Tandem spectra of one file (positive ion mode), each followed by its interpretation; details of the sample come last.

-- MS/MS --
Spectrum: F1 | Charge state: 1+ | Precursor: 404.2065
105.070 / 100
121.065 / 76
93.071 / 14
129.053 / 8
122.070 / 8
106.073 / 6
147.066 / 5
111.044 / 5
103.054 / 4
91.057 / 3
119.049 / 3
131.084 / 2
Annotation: Likely formula C22H26O6 ([M+NH4]+, ion C22H30NO6+). tR 5.3 min.
Peak formulas, by exact mass: 105.070 C8H9+ | 111.044 C6H7O2+ | 121.065 C8H9O+ | 147.066 C6H11O4+
Structure candidates for C22H26O6 [M+NH4]+, most likely first: Cc1ccc(C2OC3COC(c4ccc(C)cc4)OC3C(C(O)CO)O2)cc1, p=0.47 | Cc1ccc(C2OCC(C(O)C(O)C3COC(c4ccc(C)cc4)O3)O2)cc1, p=0.09 | Cc1ccccc1C1OC2COC(c3ccccc3C)OC2C(C(O)CO)O1, p=0.04 | Cc1ccc(C2OCC(C3OC(c4ccc(C)cc4)OC3C(O)CO)O2)cc1, p=0.03 | something else, p=0.37

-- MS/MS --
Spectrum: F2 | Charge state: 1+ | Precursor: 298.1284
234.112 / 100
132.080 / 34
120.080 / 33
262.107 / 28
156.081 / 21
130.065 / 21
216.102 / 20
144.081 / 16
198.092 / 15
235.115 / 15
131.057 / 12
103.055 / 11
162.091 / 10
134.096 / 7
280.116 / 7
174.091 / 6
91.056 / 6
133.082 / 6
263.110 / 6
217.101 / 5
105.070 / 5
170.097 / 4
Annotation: Likely formula C14H19NO6 ([M+H]+, ion C14H20NO6+). Class: Carboxylic acids and derivatives. tR 0.5 min.
Peak formulas, by exact mass: 103.055 C8H7+ | 105.070 C8H9+ | 120.080 C8H10N+ | 130.065 C9H8N+ | 132.080 C9H10N+ | 134.096 C9H12N+ | 144.081 C10H10N+ | 156.081 C11H10N+ | 162.091 C10H12NO+ | 170.097 C12H12N+ | 174.091 C11H12NO+ | 198.092 C13H12NO+ | 216.102 C13H14NO2+ | 234.112 C13H16NO3+ | 262.107 C14H16NO4+
Structure candidates for C14H19NO6 [M+H]+, most likely first: O=C(O)C(Cc1ccccc1)NCC1(O)OCC(O)C1O, p=0.28 | O=CC(NC(Cc1ccccc1)C(=O)O)C(O)C(O)CO (in silico), p=0.05 | O=C(O)C(Cc1ccccc1)N=CC(O)C(O)C(O)CO (in silico), p=0.03 | something else, p=0.64

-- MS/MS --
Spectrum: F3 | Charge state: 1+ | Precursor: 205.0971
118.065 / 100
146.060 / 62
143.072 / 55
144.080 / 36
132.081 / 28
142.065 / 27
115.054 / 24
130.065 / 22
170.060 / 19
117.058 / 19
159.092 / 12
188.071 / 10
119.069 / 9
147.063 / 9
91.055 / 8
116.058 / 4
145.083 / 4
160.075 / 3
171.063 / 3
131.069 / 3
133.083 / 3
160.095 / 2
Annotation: Tryptophan, C11H12N2O2, [M+H]+, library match (level 2). SMILES NC(Cc1c[nH]c2ccccc12)C(=O)O. Belongs to Indoles and derivatives. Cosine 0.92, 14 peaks. tR 0.8 min.
Peak formulas, by exact mass: 91.055 C7H7+ | 115.054 C9H7+ | 118.065 C8H8N+ | 130.065 C9H8N+ indolylmethyl (quinolinium) | 132.081 C9H10N+ | 142.065 C10H8N+ | 143.072 C10H9N+• | 144.080 C10H10N+ | 146.060 C9H8NO+ | 159.092 C10H11N2+ tryptophan immonium | 170.060 C11H8NO+ | 188.071 C11H10NO2+

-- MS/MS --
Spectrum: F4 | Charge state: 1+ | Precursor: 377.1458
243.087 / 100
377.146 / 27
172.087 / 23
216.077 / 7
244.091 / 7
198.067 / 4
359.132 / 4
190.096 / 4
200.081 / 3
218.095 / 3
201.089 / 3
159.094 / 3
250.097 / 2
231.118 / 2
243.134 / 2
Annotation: [M+H]+ of C17H20N4O6: Riboflavin, Cc1cc2nc3c(=O)[nH]c(=O)nc-3n(CC(O)C(O)C(O)CO)c2cc1C. Class: Pteridines and derivatives. tR 2.8 min.
Peak formulas, by exact mass: 172.087 C10H10N3+ | 216.077 C11H10N3O2+ | 243.087 C12H11N4O2+ | 377.146 precursor
Structure candidates for C17H20N4O6 [M+H]+, most likely first: Riboflavin, Cc1cc2nc3c(=O)[nH]c(=O)nc-3n(CC(O)C(O)C(O)CO)c2cc1C, p=0.92 | something else, p=0.08

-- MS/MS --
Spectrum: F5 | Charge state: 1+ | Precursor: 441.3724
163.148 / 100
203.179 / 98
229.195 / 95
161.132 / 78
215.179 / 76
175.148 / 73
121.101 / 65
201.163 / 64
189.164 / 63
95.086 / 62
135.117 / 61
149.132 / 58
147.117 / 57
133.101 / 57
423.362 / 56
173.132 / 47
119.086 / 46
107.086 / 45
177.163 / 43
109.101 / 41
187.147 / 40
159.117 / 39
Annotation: [M+H]+ of Soyaspongenol C (C30H48O2); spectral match. CC1(C)C=CC2(C)CCC3(C)C(=CCC4C5(C)CCC(O)C(C)(CO)C5CCC43C)C2C1. Compound class: Lipids and lipid-like molecules > Prenol lipids. tR 7.3 min.
Peak formulas, by exact mass: 95.086 C7H11+ | 107.086 C8H11+ | 109.101 C8H13+ | 119.086 C9H11+ | 121.101 C9H13+ | 133.101 C10H13+ | 135.117 C10H15+ | 147.117 C11H15+ | 149.132 C11H17+ | 159.117 C12H15+ | 161.132 C12H17+ | 163.148 C12H19+ | 173.132 C13H17+ | 175.148 C13H19+ | 177.163 C13H21+ | 189.164 C14H21+ | 201.163 C15H21+ | 203.179 C15H23+ | 215.179 C16H23+ | 229.195 C17H25+ | 423.362 C30H47O+

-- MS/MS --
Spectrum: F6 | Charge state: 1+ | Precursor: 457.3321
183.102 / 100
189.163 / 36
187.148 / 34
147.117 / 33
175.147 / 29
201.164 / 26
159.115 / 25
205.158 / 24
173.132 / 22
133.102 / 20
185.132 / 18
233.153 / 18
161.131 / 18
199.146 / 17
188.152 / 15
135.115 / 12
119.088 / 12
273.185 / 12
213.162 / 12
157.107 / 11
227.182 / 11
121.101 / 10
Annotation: Composition C29H45O4+; not identified further. tR 5.4 min.
Peak formulas, by exact mass: 121.101 C9H13+ | 133.102 C10H13+ | 147.117 C11H15+ | 173.132 C13H17+ | 183.102 C10H15O3+ | 185.132 C14H17+ | 187.148 C14H19+ | 189.163 C14H21+ | 201.164 C15H21+ | 205.158 C14H21O+ | 233.153 C15H21O2+ | 273.185 C18H25O2+
Structure candidates for C29H44O4 [M+H]+, most likely first: 30-Norhederagenin, C=C1CCC2(C(=O)O)CCC3(C)C(=CCC4C5(C)CCC(O)C(C)(CO)C5CCC43C)C2C1, p=0.18 | something else, p=0.82

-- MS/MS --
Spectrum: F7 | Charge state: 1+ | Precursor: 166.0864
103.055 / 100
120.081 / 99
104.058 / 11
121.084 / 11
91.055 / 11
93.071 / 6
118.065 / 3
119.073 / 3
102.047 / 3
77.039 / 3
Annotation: C9H11NO2, seen as [M+H]+. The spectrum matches Phenylalanine, NC(Cc1ccccc1)C(=O)O (MSI level 2). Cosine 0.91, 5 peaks. tR 0.5 min.
Peak formulas, by exact mass: 93.071 C7H9+ | 103.055 C8H7+ | 120.081 C8H10N+ phenylalanine immonium

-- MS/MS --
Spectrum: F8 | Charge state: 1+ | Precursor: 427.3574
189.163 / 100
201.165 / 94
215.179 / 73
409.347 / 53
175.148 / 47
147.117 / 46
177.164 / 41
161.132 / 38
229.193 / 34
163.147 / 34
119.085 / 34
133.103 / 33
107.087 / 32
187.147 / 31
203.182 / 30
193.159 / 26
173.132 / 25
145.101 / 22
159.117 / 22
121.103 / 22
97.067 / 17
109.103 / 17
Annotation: Composition C29H47O2+; not identified further. tR 8.2 min.
Peak formulas, by exact mass: 119.085 C9H11+ | 145.101 C11H13+ | 147.117 C11H15+ | 159.117 C12H15+ | 161.132 C12H17+ | 173.132 C13H17+ | 175.148 C13H19+ | 177.164 C13H21+ | 189.163 C14H21+ | 193.159 C13H21O+ | 201.165 C15H21+ | 215.179 C16H23+ | 409.347 C29H45O+

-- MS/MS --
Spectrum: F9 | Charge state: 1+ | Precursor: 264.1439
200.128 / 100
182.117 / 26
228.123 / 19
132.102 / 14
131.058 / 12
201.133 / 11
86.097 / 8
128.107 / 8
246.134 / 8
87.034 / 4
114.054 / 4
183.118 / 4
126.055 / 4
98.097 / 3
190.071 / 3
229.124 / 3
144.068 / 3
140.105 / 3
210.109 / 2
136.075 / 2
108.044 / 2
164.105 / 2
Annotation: Level 3: related to the [M+H]+ ion of a known compound, CC(C)(C)C(N)C(=O)OCC(=O)C(O)C(O)C(O)CO, with -CH2O (-30.0106 Da). Formula C11H21NO6, [M+H]+. The formula is firmer than the structure. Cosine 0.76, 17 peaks. tR 0.4 min.
Peak formulas, by exact mass: 86.097 C5H12N+ | 98.097 C6H12N+ | 126.055 C6H8NO2+ | 128.107 C7H14NO+ | 132.102 C6H14NO2+ | 182.117 C10H16NO2+ | 200.128 C10H18NO3+ | 228.123 C11H18NO4+ | 246.134 C11H20NO5+

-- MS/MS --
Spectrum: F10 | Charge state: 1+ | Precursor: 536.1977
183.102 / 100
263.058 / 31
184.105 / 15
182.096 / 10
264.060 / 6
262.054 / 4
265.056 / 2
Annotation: Best formula C22H24F3N9O4 as [M+H]+; not identified further. tR 5.1 min.

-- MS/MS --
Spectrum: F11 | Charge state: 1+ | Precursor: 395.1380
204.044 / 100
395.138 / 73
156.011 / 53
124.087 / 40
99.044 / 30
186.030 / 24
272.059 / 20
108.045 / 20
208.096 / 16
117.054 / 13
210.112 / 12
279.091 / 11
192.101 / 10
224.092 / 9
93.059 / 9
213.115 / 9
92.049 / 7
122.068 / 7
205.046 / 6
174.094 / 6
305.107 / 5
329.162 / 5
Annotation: Likely formula C17H22N4O5S ([M+H]+, ion C17H23N4O5S+). Class: Benzene and substituted derivatives. tR 2.7 min.
Peak formulas, by exact mass: 92.049 C6H6N+ | 99.044 C5H7O2+ | 108.045 C6H6NO+ | 117.054 C5H9O3+ | 124.087 C6H10N3+ | 156.011 C6H6NO2S+ | 174.094 C8H16NOS+ | 192.101 C11H14NO2+ | 208.096 C11H14NO3+ | 210.112 C11H16NO3+ | 224.092 C11H14NO4+ | 272.059 C11H14NO5S+ | 279.091 C12H15N4O2S+ | 305.107 C14H17N4O2S+ | 395.138 precursor
Structure candidates for C17H22N4O5S [M+H]+, most likely first: Cc1cc(C)nc(NS(=O)(=O)c2ccc(NC3CC(O)C(CO)O3)cc2)n1 (in silico), p=0.17 | something else, p=0.83

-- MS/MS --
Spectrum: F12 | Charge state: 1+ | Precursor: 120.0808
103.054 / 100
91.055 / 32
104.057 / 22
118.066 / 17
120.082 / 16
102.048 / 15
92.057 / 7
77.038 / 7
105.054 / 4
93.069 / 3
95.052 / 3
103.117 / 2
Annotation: Composition C8H10N+; not identified further. tR 0.4 min.
Peak formulas, by exact mass: 77.038 C6H5+ | 91.055 C7H7+ | 103.054 C8H7+ | 120.082 precursor

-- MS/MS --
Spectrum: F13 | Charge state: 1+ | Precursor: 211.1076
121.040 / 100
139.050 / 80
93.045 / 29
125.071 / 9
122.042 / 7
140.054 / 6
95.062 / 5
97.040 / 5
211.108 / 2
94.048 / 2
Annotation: Likely formula C10H14N2O3 ([M+H]+, ion C10H15N2O3+). tR 0.4 min.
Peak formulas, by exact mass: 93.045 C5H5N2+ | 97.040 C4H5N2O+ | 121.040 C6H5N2O+ | 125.071 C6H9N2O+ | 139.050 C6H7N2O2+ | 211.108 precursor
Structure candidates for C10H14N2O3 [M+H]+, most likely first: COCCCOC(=O)C=Cc1cnc[nH]1 (in silico), p=0.12 | CC(O)C(C)OC(=O)C=Cc1cnc[nH]1 (in silico), p=0.03 | something else, p=0.85

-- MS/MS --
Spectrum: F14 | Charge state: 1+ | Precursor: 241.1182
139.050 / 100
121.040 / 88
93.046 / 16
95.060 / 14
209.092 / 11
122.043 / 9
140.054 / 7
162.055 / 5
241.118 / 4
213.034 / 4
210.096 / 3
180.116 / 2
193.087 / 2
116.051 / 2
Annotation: Likely formula C11H16N2O4 ([M+H]+, ion C11H17N2O4+). tR 0.4 min.
Peak formulas, by exact mass: 95.060 C5H7N2+ | 121.040 C6H5N2O+ | 139.050 C6H7N2O2+ | 162.055 C9H8NO2+ | 209.092 C10H13N2O3+ | 241.118 precursor

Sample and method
Species: Mus musculus
Mass spectrometer: impact
Study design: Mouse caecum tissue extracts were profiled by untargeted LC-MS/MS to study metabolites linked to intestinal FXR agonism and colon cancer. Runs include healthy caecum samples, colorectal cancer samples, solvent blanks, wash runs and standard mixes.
Run details: extract: methanol-water (1:1); health: healthy; method: C18 RP-UHPLC, Bruker Maxis Impact, positive ESI; material: caecum tissue
Title: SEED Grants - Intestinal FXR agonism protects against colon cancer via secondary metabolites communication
